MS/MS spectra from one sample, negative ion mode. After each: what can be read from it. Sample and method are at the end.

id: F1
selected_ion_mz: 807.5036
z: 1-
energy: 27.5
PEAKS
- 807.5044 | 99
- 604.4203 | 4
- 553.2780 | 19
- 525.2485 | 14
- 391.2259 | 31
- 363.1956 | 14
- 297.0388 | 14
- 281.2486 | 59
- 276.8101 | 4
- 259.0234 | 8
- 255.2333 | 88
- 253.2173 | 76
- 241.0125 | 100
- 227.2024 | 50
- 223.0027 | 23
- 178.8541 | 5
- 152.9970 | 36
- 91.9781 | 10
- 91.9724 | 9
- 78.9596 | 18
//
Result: Fragments are those of a phosphatidylinositol. Mass fits PI 32:1, C41H77O13P, as [M-H]-. Retention time: 7.7 min.
Peak assignments: 78.9596 = O3P-; 152.9970 = C3H6O5P-; 227.2024 = C14H27O2-; 241.0125 = C6H10O8P-; 253.2173 = C16H29O2-; 255.2333 = C16H31O2-; 281.2486 = C18H33O2-; 297.0388 = C9H14O9P-; 525.2485 = C23H42O11P-; 553.2780 = C25H46O11P-; 807.5044 = C41H76O13P- (precursor)

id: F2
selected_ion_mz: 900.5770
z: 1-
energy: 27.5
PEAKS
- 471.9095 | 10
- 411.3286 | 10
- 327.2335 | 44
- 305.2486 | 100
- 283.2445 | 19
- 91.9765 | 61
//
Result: Composition C51H83NO10P-; not identified further. (p = 1.00). Retention time: 7.7 min.
Peak assignments: 283.2445 = C21H31-; 305.2486 = C20H33O2-

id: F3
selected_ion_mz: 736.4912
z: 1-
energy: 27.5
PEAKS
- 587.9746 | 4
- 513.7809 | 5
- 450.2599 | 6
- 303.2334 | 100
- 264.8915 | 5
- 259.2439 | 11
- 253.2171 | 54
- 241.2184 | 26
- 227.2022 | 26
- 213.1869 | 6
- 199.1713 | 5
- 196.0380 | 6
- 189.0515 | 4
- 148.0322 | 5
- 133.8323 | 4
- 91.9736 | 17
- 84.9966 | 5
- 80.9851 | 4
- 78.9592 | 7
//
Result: Head-group and chain ions give phosphatidylethanolamine: PE 16:1_20:4, C41H72NO8P, [M-H]-. Retention time: 7.8 min.
Peak assignments: 78.9592 = O3P-; 196.0380 = C5H11NO5P-; 199.1713 = C12H23O2-; 213.1869 = C13H25O2-; 227.2022 = C14H27O2-; 241.2184 = C15H29O2-; 253.2171 = C16H29O2-; 259.2439 = C19H31-; 303.2334 = C20H31O2-

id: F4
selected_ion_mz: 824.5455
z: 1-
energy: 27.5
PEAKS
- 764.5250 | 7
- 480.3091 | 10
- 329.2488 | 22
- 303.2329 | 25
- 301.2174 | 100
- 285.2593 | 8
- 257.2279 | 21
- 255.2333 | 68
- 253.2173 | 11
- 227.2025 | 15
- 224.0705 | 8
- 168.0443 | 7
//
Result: Head-group and chain ions give phosphatidylcholine: PC 16:0_20:5, C44H78NO8P, [M+HCOO]-. Chain lengths come from the fragments; sn-positions and double-bond positions are open. Retention time: 7.8 min.
Peak assignments: 168.0443 = C4H11NO4P-; 224.0705 = C7H15NO5P-; 227.2025 = C14H27O2-; 253.2173 = C16H29O2-; 255.2333 = C16H31O2-; 257.2279 = C19H29-; 285.2593 = C21H33-; 301.2174 = C20H29O2-; 303.2329 = C20H31O2-; 329.2488 = C22H33O2-; 480.3091 = C23H47NO7P-; 764.5250 = C43H75NO8P- (loss of C2H4O2)

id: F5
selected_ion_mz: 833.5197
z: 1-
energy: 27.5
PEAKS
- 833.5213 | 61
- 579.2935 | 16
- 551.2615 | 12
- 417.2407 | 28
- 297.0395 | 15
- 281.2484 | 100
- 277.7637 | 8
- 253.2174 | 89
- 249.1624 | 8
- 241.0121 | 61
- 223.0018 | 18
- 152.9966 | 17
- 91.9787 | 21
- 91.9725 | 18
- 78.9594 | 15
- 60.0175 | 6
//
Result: Lipid: PI 16:1_18:1 (C43H79O13P, [M-H]-). Retention time: 7.8 min.
Peak assignments: 78.9594 = O3P-; 152.9966 = C3H6O5P-; 223.0018 = C6H8O7P-; 241.0121 = C6H10O8P-; 249.1624 = C12H26O3P-; 253.2174 = C16H29O2-; 281.2484 = C18H33O2-; 417.2407 = C21H38O6P-; 551.2615 = C25H44O11P-; 579.2935 = C27H48O11P-; 833.5213 = C43H78O13P- (precursor)

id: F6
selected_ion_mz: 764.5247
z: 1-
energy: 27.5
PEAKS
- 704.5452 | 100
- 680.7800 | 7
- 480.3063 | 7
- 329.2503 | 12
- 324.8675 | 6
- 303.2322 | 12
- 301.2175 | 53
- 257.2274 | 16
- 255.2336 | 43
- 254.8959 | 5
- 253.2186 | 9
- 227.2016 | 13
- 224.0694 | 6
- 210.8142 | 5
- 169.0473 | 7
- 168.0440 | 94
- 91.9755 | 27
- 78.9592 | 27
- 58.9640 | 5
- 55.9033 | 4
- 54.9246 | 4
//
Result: Likely formula C43H76NO8P ([M-H]-, ion C43H75NO8P-). (p = 0.97). Retention time: 7.9 min.
Peak assignments: 78.9592 = O3P-; 168.0440 = C4H11NO4P-; 224.0694 = C7H15NO5P-; 227.2016 = C14H27O2-; 253.2186 = C16H29O2-; 255.2336 = C16H31O2-; 257.2274 = C19H29-; 301.2175 = C20H29O2-; 303.2322 = C20H31O2-; 329.2503 = C22H33O2-

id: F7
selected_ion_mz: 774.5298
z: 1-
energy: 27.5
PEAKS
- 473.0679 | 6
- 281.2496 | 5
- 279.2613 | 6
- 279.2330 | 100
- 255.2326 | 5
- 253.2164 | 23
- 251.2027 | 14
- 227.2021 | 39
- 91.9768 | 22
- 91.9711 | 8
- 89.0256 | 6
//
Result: Likely formula C40H76NO8P ([M+HCOO]-, ion C41H77NO10P-). (p = 0.93). Retention time: 8.0 min.
Peak assignments: 89.0256 = C3H5O3-; 227.2021 = C14H27O2-; 251.2027 = C16H27O2-; 253.2164 = C16H29O2-; 255.2326 = C16H31O2-; 279.2330 = C18H31O2-; 281.2496 = C18H33O2-

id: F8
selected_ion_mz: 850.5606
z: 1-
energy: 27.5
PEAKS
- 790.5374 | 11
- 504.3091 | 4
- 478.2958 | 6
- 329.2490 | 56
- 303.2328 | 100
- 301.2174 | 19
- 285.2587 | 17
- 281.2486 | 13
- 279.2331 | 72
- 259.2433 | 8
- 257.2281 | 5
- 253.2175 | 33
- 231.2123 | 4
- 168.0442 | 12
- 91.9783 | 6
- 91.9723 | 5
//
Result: PC 38:6, C46H80NO8P, [M+HCOO]-; phosphatidylcholine by its class-specific fragments. Only the total of carbons and double bonds is known. Retention time: 8.1 min.
Peak assignments: 168.0442 = C4H11NO4P-; 231.2123 = C17H27-; 253.2175 = C16H29O2-; 257.2281 = C19H29-; 259.2433 = C19H31-; 279.2331 = C18H31O2-; 281.2486 = C18H33O2-; 285.2587 = C21H33-; 301.2174 = C20H29O2-; 303.2328 = C20H31O2-; 329.2490 = C22H33O2-; 478.2958 = C23H45NO7P-; 504.3091 = C25H47NO7P-; 790.5374 = C45H77NO8P- (loss of C2H4O2)

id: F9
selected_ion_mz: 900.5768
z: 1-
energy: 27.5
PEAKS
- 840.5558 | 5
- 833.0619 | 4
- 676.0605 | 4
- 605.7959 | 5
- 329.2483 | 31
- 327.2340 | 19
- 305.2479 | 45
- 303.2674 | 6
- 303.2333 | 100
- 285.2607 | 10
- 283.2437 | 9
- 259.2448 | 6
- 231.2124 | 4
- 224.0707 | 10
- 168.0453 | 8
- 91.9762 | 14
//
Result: PC 42:9, C50H82NO8P, [M+HCOO]-; phosphatidylcholine by its class-specific fragments. Retention time: 8.1 min.
Peak assignments: 168.0453 = C11H6NO-; 231.2124 = C17H27-; 259.2448 = C19H31-; 283.2437 = C21H31-; 285.2607 = C21H33-; 303.2333 = C20H31O2-; 305.2479 = C20H33O2-; 329.2483 = C22H33O2-; 840.5558 = C49H79NO8P- (loss of C2H4O2)

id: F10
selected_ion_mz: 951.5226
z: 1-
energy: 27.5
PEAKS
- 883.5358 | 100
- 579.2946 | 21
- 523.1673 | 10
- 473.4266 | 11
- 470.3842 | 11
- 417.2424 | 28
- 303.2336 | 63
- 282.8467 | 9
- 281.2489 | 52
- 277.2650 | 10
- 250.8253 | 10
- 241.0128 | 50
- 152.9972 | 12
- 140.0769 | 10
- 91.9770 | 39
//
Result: [M-H+HCOONa]- of PI 38:5, C47H81O13P. Another ion of the same compound would help confirm this. (p = 0.93). Retention time: 8.1 min.

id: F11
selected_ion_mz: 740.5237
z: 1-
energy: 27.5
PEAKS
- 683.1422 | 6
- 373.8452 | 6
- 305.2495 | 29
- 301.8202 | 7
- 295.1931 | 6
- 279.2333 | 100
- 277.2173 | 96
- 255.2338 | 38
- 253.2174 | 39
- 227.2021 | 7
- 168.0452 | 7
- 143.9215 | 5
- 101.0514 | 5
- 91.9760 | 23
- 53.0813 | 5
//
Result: Likely formula C41H76NO8P ([M-H]-, ion C41H75NO8P-). (p = 0.97). Retention time: 8.2 min.
Candidates for C41H76NO8P [M-H]-, with the chance of each: CCCCCC=CCC=CCCCCCCCC(=O)OCC(COP(=O)(O)OCCN(C)C)OC(=O)CCCCCCCC=CCCCCCC, p=0.13; CCCCCC=CCC=CCCCCCCCC(=O)OC(COC(=O)CCCCCCCC=CCCCCCC)COP(=O)(O)OCCN(C)C, p=0.05; none of these, p=0.82
Peak assignments: 168.0452 = C11H6NO-; 227.2021 = C14H27O2-; 253.2174 = C16H29O2-; 255.2338 = C16H31O2-; 277.2173 = C18H29O2-; 279.2333 = C18H31O2-; 295.1931 = C17H27O4-; 305.2495 = C20H33O2-

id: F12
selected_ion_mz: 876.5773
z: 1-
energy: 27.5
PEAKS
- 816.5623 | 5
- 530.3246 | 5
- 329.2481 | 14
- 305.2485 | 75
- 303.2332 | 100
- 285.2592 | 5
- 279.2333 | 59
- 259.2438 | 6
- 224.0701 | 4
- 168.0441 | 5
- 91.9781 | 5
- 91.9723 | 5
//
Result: PC 20:3_20:4, C48H82NO8P, [M+HCOO]-; phosphatidylcholine by its class-specific fragments. Double-bond positions are not determined. Retention time: 8.2 min.
Peak assignments: 168.0441 = C4H11NO4P-; 224.0701 = C7H15NO5P-; 259.2438 = C19H31-; 279.2333 = C18H31O2-; 285.2592 = C21H33-; 303.2332 = C20H31O2-; 305.2485 = C20H33O2-; 329.2481 = C22H33O2-; 530.3246 = C27H49NO7P-

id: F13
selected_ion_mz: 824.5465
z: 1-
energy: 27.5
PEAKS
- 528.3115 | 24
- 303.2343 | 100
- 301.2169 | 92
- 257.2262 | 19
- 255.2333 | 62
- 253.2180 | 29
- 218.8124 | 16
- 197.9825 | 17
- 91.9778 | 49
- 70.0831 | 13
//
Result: [M+HCOO]- of PC 36:5, C44H78NO8P. (p = 0.91). Retention time: 8.2 min.
Peak assignments: 197.9825 = C3H5NO7P-; 253.2180 = C16H29O2-; 255.2333 = C16H31O2-; 257.2262 = C19H29-; 301.2169 = C20H29O2-; 303.2343 = C20H31O2-; 528.3115 = C27H47NO7P-

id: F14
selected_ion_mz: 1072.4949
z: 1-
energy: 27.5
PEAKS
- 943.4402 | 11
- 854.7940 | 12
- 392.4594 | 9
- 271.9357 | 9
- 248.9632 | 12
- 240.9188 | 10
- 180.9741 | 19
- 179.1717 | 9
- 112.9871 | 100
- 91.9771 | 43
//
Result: Not annotated. Retention time: 8.3 min.

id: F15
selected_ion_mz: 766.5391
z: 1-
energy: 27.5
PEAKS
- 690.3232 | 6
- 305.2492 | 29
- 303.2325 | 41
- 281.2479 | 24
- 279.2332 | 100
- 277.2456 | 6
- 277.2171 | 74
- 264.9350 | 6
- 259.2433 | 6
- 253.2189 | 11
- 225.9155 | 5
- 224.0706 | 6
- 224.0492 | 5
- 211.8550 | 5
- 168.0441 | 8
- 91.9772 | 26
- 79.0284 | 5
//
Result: [M-H]- of PE 38:4, C43H78NO8P. (p = 0.95). Retention time: 8.4 min.
Peak assignments: 168.0441 = C4H11NO4P-; 224.0492 = C10H11NO3P-; 253.2189 = C16H29O2-; 259.2433 = C19H31-; 277.2171 = C18H29O2-; 279.2332 = C18H31O2-; 281.2479 = C18H33O2-; 303.2325 = C20H31O2-; 305.2492 = C20H33O2-

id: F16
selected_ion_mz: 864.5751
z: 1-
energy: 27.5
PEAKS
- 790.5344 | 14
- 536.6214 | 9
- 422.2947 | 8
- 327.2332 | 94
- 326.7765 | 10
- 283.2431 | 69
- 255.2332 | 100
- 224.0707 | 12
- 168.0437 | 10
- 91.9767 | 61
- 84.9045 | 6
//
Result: Level 3: PC 16:0_22:6 | C46H80NO8P | [M+CH3COO]-. Retention time: 8.4 min.
Peak assignments: 168.0437 = C4H11NO4P-; 255.2332 = C16H31O2-; 283.2431 = C21H31-; 422.2947 = C24H40NO5-

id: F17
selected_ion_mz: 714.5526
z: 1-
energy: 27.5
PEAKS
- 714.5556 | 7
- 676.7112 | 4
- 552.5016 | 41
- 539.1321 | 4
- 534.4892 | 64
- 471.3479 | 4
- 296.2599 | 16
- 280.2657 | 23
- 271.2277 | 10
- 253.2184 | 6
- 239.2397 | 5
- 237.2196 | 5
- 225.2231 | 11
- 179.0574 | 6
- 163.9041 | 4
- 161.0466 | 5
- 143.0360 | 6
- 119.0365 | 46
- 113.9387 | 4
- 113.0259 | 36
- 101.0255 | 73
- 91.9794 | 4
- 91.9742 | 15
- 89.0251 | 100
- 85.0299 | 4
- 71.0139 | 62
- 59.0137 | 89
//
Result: Likely formula C40H77NO9 ([M-H]-, ion C40H76NO9-). Likely class: Sphingolipids. (p = 0.98). Retention time: 8.5 min.
Peak assignments: 59.0137 = C2H3O2-; 71.0139 = C3H3O2-; 85.0299 = C4H5O2-; 89.0251 = C3H5O3-; 101.0255 = C4H5O3-; 113.0259 = C5H5O3-; 119.0365 = C4H7O4-; 143.0360 = C6H7O4-; 161.0466 = C6H9O5-; 179.0574 = C6H11O6-; 225.2231 = C15H29O-; 239.2397 = C16H31O-; 253.2184 = C16H29O2-; 271.2277 = C16H31O3-; 280.2657 = C18H34NO-; 296.2599 = C18H34NO2-; 534.4892 = C34H64NO3- (loss of C6H12O6); 552.5016 = C34H66NO4- (loss of C6H10O5); 714.5556 = C40H76NO9- (precursor)

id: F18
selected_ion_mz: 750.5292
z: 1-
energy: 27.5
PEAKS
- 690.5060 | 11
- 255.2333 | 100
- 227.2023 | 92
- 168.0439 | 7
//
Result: PC 14:0_16:0, C38H76NO8P, [M+HCOO]-; phosphatidylcholine by its class-specific fragments. Retention time: 8.5 min.
Peak assignments: 168.0439 = C4H11NO4P-; 227.2023 = C14H27O2-; 255.2333 = C16H31O2-; 690.5060 = C37H73NO8P- (loss of C2H4O2)

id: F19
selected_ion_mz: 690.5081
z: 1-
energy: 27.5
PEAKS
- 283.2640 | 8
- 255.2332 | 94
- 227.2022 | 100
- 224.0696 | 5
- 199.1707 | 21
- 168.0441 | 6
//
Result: Composition C37H73NO8P-; not identified further. Likely class: Glycerophospholipids. (p = 0.94). Retention time: 8.6 min.
Peak assignments: 168.0441 = C4H11NO4P-; 199.1707 = C12H23O2-; 224.0696 = C7H15NO5P-; 227.2022 = C14H27O2-; 255.2332 = C16H31O2-; 283.2640 = C18H35O2-

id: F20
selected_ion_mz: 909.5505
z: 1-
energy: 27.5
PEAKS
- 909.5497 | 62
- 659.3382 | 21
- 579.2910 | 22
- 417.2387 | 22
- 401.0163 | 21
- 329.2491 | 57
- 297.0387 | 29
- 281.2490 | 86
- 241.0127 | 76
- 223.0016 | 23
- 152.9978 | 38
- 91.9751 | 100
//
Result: Fragments are those of a phosphatidylinositol. Mass fits PI 18:1_22:5, C49H83O13P, as [M-H]-. Retention time: 8.6 min.
Peak assignments: 223.0016 = C6H8O7P-; 241.0127 = C6H10O8P-; 281.2490 = C18H33O2-; 297.0387 = C9H14O9P-; 329.2491 = C22H33O2-; 579.2910 = C27H48O11P-; 909.5497 = C49H82O13P- (precursor)

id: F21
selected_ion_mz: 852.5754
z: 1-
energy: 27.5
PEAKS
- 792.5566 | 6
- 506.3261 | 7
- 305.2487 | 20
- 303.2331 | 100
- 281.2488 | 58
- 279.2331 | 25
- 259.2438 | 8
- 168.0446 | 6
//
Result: Fragments are those of a phosphatidylcholine. Mass fits PC 38:5, C46H82NO8P, as [M+HCOO]-. Retention time: 8.8 min.
Peak assignments: 259.2438 = C19H31-; 279.2331 = C18H31O2-; 281.2488 = C18H33O2-; 303.2331 = C20H31O2-; 305.2487 = C20H33O2-; 506.3261 = C25H49NO7P-; 792.5566 = C45H79NO8P- (loss of C2H4O2)

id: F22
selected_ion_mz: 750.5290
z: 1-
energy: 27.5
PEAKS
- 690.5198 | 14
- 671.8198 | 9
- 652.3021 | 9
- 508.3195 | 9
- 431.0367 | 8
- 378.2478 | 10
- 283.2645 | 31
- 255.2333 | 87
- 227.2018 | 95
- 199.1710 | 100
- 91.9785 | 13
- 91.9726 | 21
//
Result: Likely formula C38H76NO8P ([M+HCOO]-, ion C39H77NO10P-). Likely class: Glycerophospholipids. (p = 0.91). Retention time: 8.9 min.
Peak assignments: 199.1710 = C12H23O2-; 227.2018 = C14H27O2-; 255.2333 = C16H31O2-; 283.2645 = C18H35O2-

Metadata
Sample origin: Mus musculus
Instrument: Thermo Q Exactive Orbitrap
Medium: linoleic acid-enriched diet
Treatment: vehicle
Material: blood plasma
Run details: sample source: Plasma
Data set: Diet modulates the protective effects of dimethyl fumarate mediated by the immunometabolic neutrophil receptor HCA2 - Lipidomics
